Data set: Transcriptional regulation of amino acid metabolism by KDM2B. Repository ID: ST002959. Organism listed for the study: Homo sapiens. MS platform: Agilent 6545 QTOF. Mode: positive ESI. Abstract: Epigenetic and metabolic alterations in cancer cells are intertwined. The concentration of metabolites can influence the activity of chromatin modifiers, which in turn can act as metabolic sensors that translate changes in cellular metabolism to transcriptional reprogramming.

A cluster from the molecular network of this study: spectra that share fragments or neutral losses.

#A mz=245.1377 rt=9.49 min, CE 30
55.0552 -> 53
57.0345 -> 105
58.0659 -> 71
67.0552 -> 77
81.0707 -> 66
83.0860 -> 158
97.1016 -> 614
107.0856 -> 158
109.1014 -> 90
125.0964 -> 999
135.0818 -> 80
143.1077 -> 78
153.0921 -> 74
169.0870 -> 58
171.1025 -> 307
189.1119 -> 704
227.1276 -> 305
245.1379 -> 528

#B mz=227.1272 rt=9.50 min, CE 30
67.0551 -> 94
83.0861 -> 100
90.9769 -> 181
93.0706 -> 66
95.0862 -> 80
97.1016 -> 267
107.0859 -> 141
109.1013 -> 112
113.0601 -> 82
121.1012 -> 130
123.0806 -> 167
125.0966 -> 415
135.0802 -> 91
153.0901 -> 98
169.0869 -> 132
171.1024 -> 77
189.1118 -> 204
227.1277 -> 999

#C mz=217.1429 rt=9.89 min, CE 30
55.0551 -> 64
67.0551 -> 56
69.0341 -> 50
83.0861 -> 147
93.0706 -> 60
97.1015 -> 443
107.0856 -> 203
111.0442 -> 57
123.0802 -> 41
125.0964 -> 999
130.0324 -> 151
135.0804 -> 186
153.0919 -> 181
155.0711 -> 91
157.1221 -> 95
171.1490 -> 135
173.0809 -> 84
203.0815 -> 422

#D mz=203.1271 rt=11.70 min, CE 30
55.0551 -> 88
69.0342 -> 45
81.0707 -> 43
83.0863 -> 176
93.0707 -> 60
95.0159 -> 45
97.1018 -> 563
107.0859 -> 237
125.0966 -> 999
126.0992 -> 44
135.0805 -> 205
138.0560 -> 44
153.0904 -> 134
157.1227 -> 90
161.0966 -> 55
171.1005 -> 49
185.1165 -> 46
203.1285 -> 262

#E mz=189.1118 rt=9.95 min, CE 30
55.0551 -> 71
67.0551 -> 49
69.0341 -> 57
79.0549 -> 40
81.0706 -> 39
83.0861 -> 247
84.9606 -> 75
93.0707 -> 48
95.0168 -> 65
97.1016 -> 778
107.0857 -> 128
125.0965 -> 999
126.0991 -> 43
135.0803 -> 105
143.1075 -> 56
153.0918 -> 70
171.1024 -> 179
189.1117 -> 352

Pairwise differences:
E to D: +14.0153, +CH2
E to A: +56.0260, +C3H4O
E to C: +28.0311, +C2H4
B to A: +18.0106, +H2O

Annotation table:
E: C9H16O4, seen as [M+H]+. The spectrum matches Azelaic acid, O=C(O)CCCCCCCC(=O)O (MSI level 2). In shorthand, FA 9:1;O2. Compound class: Lipids and lipid-like molecules > Fatty Acyls.
D: Composition C10H19O4+; not identified further. May be an in-source fragment.
A: Composition C12H21O5+; not identified further.
C: Assigned ions: 153.0919 C9H13O2+, 135.0804 C9H11O+, 125.0964 C8H13O+, 107.0856 C8H11+, 97.1015 C7H13+, 83.0861 C6H11+. Ion C11H21O4+, likely [M+H]+ of C11H20O4; structure open.
B: Assigned ions: 189.1118 C9H17O4+, 125.0966 C8H13O+, 97.1016 C7H13+. Composition C12H19O4+; not identified further.
